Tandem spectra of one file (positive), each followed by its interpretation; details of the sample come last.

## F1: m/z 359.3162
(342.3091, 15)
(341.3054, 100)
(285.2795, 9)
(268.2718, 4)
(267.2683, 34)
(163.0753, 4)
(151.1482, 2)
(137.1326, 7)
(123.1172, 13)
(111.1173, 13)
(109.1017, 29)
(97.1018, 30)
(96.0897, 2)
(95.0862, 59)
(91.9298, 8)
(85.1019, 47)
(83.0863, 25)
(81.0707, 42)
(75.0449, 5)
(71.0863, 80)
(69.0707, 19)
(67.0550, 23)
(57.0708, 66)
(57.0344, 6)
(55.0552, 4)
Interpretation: MG 18:0, C21H42O4, [M+H]+ (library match). Retention time: 404 s.
Peak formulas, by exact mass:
- 55.0552: C4H7+
- 57.0344: C3H5O+
- 57.0708: C4H9+
- 67.0550: C5H7+
- 69.0707: C5H9+
- 71.0863: C5H11+
- 75.0449: C3H7O2+
- 81.0707: C6H9+
- 83.0863: C6H11+
- 85.1019: C6H13+
- 95.0862: C7H11+
- 97.1018: C7H13+
- 109.1017: C8H13+
- 111.1173: C8H15+
- 123.1172: C9H15+
- 137.1326: C10H17+
- 151.1482: C11H19+
- 267.2683: C18H35O+
- 285.2795: C18H37O2+
- 341.3054: C21H41O3+

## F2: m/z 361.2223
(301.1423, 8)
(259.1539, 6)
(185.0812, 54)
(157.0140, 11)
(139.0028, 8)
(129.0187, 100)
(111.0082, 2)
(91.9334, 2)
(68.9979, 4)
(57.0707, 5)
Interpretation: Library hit: Tributyl citrate; C18H32O7; [M+H]+; O=C(CC(O)(CC(=O)OCCCC)C(=O)OCCCC)OCCCC. A positional isomer or stereoisomer could give the same spectrum. Compound class: Organic acids and derivatives / Carboxylic acids and derivatives. Retention time: 428 s.
Peak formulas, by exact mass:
- 57.0707: C4H9+ (*CCCC)
- 68.9979: C3HO2+
- 111.0082: C5H3O3+
- 129.0187: C5H5O4+
- 157.0140: C6H5O5+
- 185.0812: C9H13O4+

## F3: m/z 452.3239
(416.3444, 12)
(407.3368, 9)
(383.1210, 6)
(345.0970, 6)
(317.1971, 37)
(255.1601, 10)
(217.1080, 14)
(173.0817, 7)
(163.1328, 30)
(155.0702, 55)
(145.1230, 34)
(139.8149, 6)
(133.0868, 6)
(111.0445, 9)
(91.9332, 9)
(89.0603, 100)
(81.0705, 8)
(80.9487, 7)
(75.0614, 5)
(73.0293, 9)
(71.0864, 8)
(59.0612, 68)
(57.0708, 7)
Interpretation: [M+NH4]+ of C22H42O8: Bis[2-(2-butoxyethoxy)ethyl] hexandioate, CCCCOCCOCCOC(=O)CCCCC(=O)OCCOCCOCCCC, or an isomer much like it. Retention time: 379 s.
Structure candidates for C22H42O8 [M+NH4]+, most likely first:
- Bis[2-(2-butoxyethoxy)ethyl] hexandioate, CCCCOCCOCCOC(=O)CCCCC(=O)OCCOCCOCCCC (0.35)
- bis[2-[2-(2-methylpropoxy)ethoxy]ethyl] hexanedioate, CC(C)COCCOCCOC(=O)CCCCC(=O)OCCOCCOCC(C)C (0.04)
- bis[2-(2-butoxyethoxy)ethyl] 2-propylpropanedioate, CCCCOCCOCCOC(=O)C(CCC)C(=O)OCCOCCOCCCC (0.04)
- none of these (0.57)
Peak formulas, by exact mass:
- 57.0708: C4H9+
- 71.0864: C5H11+
- 73.0293: C3H5O2+
- 81.0705: C6H9+
- 89.0603: C4H9O2+
- 111.0445: C6H7O2+
- 133.0868: C6H13O3+
- 145.1230: C8H17O2+
- 155.0702: C8H11O3+
- 163.1328: C8H19O3+
- 173.0817: C8H13O4+
- 217.1080: C10H17O5+

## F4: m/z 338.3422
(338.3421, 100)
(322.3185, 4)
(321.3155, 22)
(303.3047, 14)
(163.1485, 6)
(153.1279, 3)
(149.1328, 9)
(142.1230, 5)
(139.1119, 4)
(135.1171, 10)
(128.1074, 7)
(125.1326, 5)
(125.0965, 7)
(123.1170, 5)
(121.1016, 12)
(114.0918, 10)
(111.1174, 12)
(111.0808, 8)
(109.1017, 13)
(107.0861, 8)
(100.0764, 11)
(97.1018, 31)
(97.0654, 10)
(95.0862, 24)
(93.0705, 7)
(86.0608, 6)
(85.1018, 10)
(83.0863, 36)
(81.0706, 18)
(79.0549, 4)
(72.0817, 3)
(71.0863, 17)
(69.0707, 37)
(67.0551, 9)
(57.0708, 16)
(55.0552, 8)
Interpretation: The ion is C22H44NO+. Likely class: Fatty Acyls. Retention time: 503 s.
Peak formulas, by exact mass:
- 55.0552: C4H7+
- 57.0708: C4H9+
- 67.0551: C5H7+
- 69.0707: C5H9+
- 71.0863: C5H11+
- 72.0817: C4H10N+
- 79.0549: C6H7+
- 81.0706: C6H9+
- 83.0863: C6H11+
- 85.1018: C6H13+
- 86.0608: C4H8NO+
- 93.0705: C7H9+
- 95.0862: C7H11+
- 97.0654: C6H9O+
- 97.1018: C7H13+
- 100.0764: C5H10NO+
- 107.0861: C8H11+
- 109.1017: C8H13+
- 111.0808: C7H11O+
- 111.1174: C8H15+
- 114.0918: C6H12NO+
- 121.1016: C9H13+
- 123.1170: C9H15+
- 125.0965: C8H13O+
- 125.1326: C9H17+
- 128.1074: C7H14NO+
- 135.1171: C10H15+
- 139.1119: C9H15O+
- 142.1230: C8H16NO+
- 149.1328: C11H17+
- 153.1279: C10H17O+
- 163.1485: C12H19+
- 303.3047: C22H39+
- 321.3155: C22H41O+
- 338.3421: C22H44NO+ precursor

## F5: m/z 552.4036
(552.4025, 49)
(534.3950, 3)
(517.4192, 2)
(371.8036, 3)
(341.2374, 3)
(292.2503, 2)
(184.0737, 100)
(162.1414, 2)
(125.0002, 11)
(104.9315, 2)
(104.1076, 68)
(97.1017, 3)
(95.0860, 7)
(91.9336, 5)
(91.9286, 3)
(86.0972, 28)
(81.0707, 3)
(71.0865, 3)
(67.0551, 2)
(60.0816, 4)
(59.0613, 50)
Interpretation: Level 3: LPC 20:0 | C28H58NO7P | [M+H]+. Retention time: 405 s.
Peak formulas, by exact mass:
- 86.0972: C5H12N+
- 95.0860: C7H11+
- 104.1076: C5H14NO+
- 125.0002: C2H6O4P+
- 184.0737: C5H15NO4P+
- 552.4025: C28H59NO7P+ precursor

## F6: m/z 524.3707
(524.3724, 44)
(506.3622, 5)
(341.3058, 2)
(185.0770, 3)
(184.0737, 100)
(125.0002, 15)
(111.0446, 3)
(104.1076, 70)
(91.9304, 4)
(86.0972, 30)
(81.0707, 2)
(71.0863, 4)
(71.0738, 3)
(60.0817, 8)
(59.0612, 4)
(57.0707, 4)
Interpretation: Fragments are those of a lysophosphatidylcholine. Mass fits LPC 18:0, C26H54NO7P, as [M+H]+. Retention time: 408 s.
Peak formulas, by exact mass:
- 60.0817: C3H10N+
- 86.0972: C5H12N+
- 104.1076: C5H14NO+
- 125.0002: C2H6O4P+
- 184.0737: C5H15NO4P+
- 506.3622: C26H53NO6P+
- 524.3724: C26H55NO7P+ precursor

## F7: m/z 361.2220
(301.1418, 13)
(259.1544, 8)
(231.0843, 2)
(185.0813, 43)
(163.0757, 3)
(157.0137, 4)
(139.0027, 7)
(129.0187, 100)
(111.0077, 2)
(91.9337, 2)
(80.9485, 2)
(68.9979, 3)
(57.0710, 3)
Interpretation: Tributyl citrate, C18H32O7, [M+H]+, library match (level 2). SMILES CCCCOC(=O)CC(O)(CC(=O)OCCCC)C(=O)OCCCC. Class: Organic acids and derivatives > Carboxylic acids and derivatives. Retention time: 377 s.
Peak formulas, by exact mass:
- 57.0710: C4H9+ (*CCCC)
- 68.9979: C3HO2+
- 111.0077: C5H3O3+
- 129.0187: C5H5O4+
- 157.0137: C6H5O5+
- 185.0813: C9H13O4+

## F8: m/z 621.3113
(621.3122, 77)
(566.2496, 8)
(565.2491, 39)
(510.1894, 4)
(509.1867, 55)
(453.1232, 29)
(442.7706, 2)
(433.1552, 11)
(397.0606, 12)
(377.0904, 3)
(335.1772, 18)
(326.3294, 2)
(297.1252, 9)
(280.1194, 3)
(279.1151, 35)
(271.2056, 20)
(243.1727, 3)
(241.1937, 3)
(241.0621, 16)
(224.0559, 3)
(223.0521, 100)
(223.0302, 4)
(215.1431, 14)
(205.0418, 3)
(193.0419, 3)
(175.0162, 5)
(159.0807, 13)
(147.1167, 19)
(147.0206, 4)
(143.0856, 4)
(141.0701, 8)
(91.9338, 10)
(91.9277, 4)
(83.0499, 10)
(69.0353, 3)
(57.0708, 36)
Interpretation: The ion is C33H51O7P2+. Likely class: Benzene and substituted derivatives. Retention time: 410 s.
Peak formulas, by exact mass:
- 57.0708: C4H9+
- 83.0499: C5H7O+
- 141.0701: C11H9+
- 147.1167: C11H15+
- 159.0807: C11H11O+
- 175.0162: C6H8O4P+
- 215.1431: C15H19O+
- 241.0621: C11H14O4P+
- 271.2056: C19H27O+
- 297.1252: C15H22O4P+
- 397.0606: C17H19O7P2+
- 433.1552: C19H31O7P2+
- 453.1232: C21H27O7P2+
- 509.1867: C25H35O7P2+
- 565.2491: C29H43O7P2+
- 621.3122: C33H51O7P2+ precursor

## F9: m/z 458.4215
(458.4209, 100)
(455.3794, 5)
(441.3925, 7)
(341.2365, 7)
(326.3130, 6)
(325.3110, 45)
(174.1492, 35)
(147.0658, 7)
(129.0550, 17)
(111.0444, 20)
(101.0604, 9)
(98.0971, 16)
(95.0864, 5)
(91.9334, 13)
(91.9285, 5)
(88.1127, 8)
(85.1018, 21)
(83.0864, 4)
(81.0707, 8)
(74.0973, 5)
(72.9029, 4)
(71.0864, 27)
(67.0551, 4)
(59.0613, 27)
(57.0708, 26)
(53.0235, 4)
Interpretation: The ion is C27H56NO4+. Retention time: 395 s.
Structure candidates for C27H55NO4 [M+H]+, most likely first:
- CCCCCCCCCCCCCCCCCC(=O)OC(C)CN(CC(C)O)CC(C)O (in silico) (0.12)
- none of these (0.88)
Peak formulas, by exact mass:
- 57.0708: C4H9+
- 67.0551: C5H7+
- 71.0864: C5H11+
- 74.0973: C4H12N+
- 81.0707: C6H9+
- 83.0864: C6H11+
- 85.1018: C6H13+
- 88.1127: C5H14N+
- 95.0864: C7H11+
- 98.0971: C6H12N+
- 101.0604: C5H9O2+
- 111.0444: C6H7O2+
- 129.0550: C6H9O3+
- 147.0658: C6H11O4+
- 174.1492: C9H20NO2+
- 325.3110: C21H41O2+
- 441.3925: C27H53O4+
- 458.4209: C27H56NO4+ precursor

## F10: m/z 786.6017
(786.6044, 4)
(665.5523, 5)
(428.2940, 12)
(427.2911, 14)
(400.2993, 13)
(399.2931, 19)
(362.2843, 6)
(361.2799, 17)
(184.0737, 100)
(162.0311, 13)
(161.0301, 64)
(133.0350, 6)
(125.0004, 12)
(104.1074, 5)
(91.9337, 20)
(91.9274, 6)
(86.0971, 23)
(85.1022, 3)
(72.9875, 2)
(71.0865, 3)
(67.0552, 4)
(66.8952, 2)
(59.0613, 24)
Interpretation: Lipid: PC 36:2 (C44H84NO8P, [M+H]+). Only the total of carbons and double bonds is known. Retention time: 407 s.
Peak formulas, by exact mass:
- 67.0552: C5H7+
- 86.0971: C5H12N+
- 104.1074: C5H14NO+
- 125.0004: C2H6O4P+
- 184.0737: C5H15NO4P+
- 399.2931: C26H39O3+
- 665.5523: C37H78O7P+
- 786.6044: C44H85NO8P+ precursor

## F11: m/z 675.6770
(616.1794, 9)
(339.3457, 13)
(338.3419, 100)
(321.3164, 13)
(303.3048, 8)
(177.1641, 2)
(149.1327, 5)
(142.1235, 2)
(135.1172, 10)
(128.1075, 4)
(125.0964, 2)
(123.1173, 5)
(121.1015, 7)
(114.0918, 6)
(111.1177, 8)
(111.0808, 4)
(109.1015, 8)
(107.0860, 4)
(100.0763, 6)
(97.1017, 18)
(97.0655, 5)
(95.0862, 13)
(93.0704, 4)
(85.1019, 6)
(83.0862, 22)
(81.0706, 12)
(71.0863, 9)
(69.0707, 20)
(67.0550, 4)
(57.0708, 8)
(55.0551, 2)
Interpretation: The ion is C44H87N2O2+. Likely class: Fatty Acyls. Retention time: 508 s.
Peak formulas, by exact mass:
- 57.0708: C4H9+
- 67.0550: C5H7+
- 69.0707: C5H9+
- 71.0863: C5H11+
- 81.0706: C6H9+
- 83.0862: C6H11+
- 85.1019: C6H13+
- 93.0704: C7H9+
- 95.0862: C7H11+
- 97.0655: C6H9O+
- 97.1017: C7H13+
- 100.0763: C5H10NO+
- 109.1015: C8H13+
- 111.0808: C7H11O+
- 111.1177: C8H15+
- 114.0918: C6H12NO+
- 121.1015: C9H13+
- 123.1173: C9H15+
- 135.1172: C10H15+
- 149.1327: C11H17+
- 303.3048: C22H39+
- 321.3164: C22H41O+
- 338.3419: C22H44NO+

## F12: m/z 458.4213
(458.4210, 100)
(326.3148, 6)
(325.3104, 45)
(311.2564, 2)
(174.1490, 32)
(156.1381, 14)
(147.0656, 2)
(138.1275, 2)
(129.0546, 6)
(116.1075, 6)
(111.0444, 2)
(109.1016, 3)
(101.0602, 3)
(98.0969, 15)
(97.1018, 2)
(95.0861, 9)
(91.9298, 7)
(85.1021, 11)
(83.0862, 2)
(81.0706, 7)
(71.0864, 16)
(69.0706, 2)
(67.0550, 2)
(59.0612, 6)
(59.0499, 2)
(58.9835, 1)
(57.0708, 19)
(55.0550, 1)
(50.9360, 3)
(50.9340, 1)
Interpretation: The ion is C27H56NO4+. Likely class: Fatty Acyls. Retention time: 450 s.
Peak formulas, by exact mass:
- 57.0708: C4H9+
- 59.0499: C3H7O+
- 67.0550: C5H7+
- 69.0706: C5H9+
- 71.0864: C5H11+
- 81.0706: C6H9+
- 83.0862: C6H11+
- 85.1021: C6H13+
- 95.0861: C7H11+
- 97.1018: C7H13+
- 98.0969: C6H12N+
- 101.0602: C5H9O2+
- 109.1016: C8H13+
- 111.0444: C6H7O2+
- 116.1075: C6H14NO+
- 129.0546: C6H9O3+
- 147.0656: C6H11O4+
- 156.1381: C9H18NO+
- 174.1490: C9H20NO2+
- 325.3104: C21H41O2+
- 458.4210: C27H56NO4+ precursor

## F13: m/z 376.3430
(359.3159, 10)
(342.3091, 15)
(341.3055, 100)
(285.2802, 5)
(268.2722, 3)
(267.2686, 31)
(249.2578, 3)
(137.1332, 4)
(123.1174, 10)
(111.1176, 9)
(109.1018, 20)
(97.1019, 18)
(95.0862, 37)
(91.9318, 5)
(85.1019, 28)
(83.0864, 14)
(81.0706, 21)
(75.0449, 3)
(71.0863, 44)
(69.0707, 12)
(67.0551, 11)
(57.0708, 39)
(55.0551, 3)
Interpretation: [M+NH4]+ of C21H42O4. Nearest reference: MG 18:0; the fit is partial. Retention time: 406 s.
Peak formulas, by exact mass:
- 71.0863: C5H11+
- 75.0449: C3H7O2+
- 81.0706: C6H9+
- 83.0864: C6H11+
- 85.1019: C6H13+
- 95.0862: C7H11+
- 97.1019: C7H13+
- 109.1018: C8H13+
- 111.1176: C8H15+
- 123.1174: C9H15+
- 137.1332: C10H17+
- 249.2578: C18H33+
- 267.2686: C18H35O+
- 285.2802: C18H37O2+
- 341.3055: C21H41O3+

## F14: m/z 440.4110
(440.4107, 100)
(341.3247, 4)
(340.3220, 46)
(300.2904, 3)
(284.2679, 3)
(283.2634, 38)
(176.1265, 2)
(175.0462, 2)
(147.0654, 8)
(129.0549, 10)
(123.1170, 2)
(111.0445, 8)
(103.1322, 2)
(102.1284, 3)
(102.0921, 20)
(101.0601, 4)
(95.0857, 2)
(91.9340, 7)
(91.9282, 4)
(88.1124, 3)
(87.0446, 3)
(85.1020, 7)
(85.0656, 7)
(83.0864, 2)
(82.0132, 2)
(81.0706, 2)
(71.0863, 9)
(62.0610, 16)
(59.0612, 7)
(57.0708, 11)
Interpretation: Likely formula C27H53NO3 ([M+H]+, ion C27H54NO3+). Retention time: 396 s.
Structure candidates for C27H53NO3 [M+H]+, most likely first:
- CCCCCCCCCCCCCCCC(=O)OCCN1C(C)(C)CC(O)CC1(C)C (in silico) (0.20)
- none of these (0.80)
Peak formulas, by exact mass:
- 57.0708: C4H9+
- 62.0610: C2H8NO+
- 71.0863: C5H11+
- 81.0706: C6H9+
- 85.0656: C5H9O+
- 85.1020: C6H13+
- 87.0446: C4H7O2+
- 88.1124: C5H14N+
- 95.0857: C7H11+
- 101.0601: C5H9O2+
- 102.0921: C5H12NO+
- 102.1284: C6H16N+
- 111.0445: C6H7O2+
- 123.1170: C9H15+
- 129.0549: C6H9O3+
- 283.2634: C18H35O2+
- 300.2904: C18H38NO2+
- 340.3220: C21H42NO2+
- 440.4107: C27H54NO3+ precursor

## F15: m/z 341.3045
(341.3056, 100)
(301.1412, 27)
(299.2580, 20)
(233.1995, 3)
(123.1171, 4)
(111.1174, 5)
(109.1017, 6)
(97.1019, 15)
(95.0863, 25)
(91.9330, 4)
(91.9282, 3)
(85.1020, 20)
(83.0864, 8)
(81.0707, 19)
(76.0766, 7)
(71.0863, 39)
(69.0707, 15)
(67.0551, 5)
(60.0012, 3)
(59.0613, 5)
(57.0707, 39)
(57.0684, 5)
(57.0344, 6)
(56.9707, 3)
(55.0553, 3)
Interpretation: The ion is C21H41O3+. Likely class: Glycerolipids. Possibly formed in the source. Retention time: 402 s.
Peak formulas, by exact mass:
- 55.0553: C4H7+
- 57.0344: C3H5O+
- 57.0707: C4H9+
- 67.0551: C5H7+
- 69.0707: C5H9+
- 71.0863: C5H11+
- 81.0707: C6H9+
- 83.0864: C6H11+
- 85.1020: C6H13+
- 95.0863: C7H11+
- 97.1019: C7H13+
- 109.1017: C8H13+
- 111.1174: C8H15+
- 123.1171: C9H15+
- 299.2580: C18H35O3+
- 341.3056: C21H41O3+ precursor

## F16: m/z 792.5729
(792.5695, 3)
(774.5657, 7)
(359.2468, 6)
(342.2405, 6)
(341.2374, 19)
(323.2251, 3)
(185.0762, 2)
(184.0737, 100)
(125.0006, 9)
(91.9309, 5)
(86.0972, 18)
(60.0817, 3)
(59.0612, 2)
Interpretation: [M+H]+ of PC 34:1;O2, C42H82NO10P. Retention time: 417 s.
Peak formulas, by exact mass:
- 86.0972: C5H12N+
- 125.0006: C2H6O4P+
- 184.0737: C5H15NO4P+
- 774.5657: C42H81NO9P+
- 792.5695: C42H83NO10P+ precursor

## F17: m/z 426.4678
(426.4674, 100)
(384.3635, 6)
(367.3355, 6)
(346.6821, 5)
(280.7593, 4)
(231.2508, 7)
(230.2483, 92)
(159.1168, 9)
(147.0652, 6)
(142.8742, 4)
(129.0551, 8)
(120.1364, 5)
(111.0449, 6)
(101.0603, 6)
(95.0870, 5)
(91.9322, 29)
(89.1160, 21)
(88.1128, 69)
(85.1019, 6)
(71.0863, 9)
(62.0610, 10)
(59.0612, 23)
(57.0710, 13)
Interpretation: The ion is C28H60NO+. Retention time: 431 s.
Peak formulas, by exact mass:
- 57.0710: C4H9+
- 62.0610: C2H8NO+
- 71.0863: C5H11+
- 85.1019: C6H13+
- 88.1128: C5H14N+
- 95.0870: C7H11+
- 230.2483: C14H32NO+
- 426.4674: C28H60NO+ precursor

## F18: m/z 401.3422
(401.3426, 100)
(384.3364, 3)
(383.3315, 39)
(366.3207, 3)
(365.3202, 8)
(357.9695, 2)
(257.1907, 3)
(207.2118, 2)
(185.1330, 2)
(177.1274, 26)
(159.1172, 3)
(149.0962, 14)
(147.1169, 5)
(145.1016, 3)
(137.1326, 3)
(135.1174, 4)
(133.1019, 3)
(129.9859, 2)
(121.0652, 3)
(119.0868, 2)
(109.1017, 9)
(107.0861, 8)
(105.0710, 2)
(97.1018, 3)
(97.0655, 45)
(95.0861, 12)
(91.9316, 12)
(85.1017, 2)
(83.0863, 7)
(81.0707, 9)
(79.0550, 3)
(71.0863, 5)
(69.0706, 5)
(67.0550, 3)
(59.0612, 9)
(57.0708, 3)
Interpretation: The ion is C27H45O2+. Likely class: Steroids and steroid derivatives. Retention time: 404 s.
Peak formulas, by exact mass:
- 57.0708: C4H9+
- 67.0550: C5H7+
- 69.0706: C5H9+
- 71.0863: C5H11+
- 79.0550: C6H7+
- 81.0707: C6H9+
- 83.0863: C6H11+
- 85.1017: C6H13+
- 95.0861: C7H11+
- 97.0655: C6H9O+
- 97.1018: C7H13+
- 105.0710: C8H9+
- 107.0861: C8H11+
- 109.1017: C8H13+
- 119.0868: C9H11+
- 121.0652: C8H9O+
- 133.1019: C10H13+
- 135.1174: C10H15+
- 137.1326: C10H17+
- 145.1016: C11H13+
- 147.1169: C11H15+
- 149.0962: C10H13O+
- 159.1172: C12H15+
- 177.1274: C12H17O+
- 185.1330: C14H17+
- 207.2118: C15H27+
- 257.1907: C18H25O+
- 365.3202: C27H41+
- 383.3315: C27H43O+
- 401.3426: C27H45O2+ precursor

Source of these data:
Source: Homo sapiens
Acquired on: Q-Exactive
Preparation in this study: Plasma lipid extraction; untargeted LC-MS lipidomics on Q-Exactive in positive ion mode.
Material: plasma
Method: positive mode LC-MS, Q-Exactive
Clinical group: early-stage lung cancer
Data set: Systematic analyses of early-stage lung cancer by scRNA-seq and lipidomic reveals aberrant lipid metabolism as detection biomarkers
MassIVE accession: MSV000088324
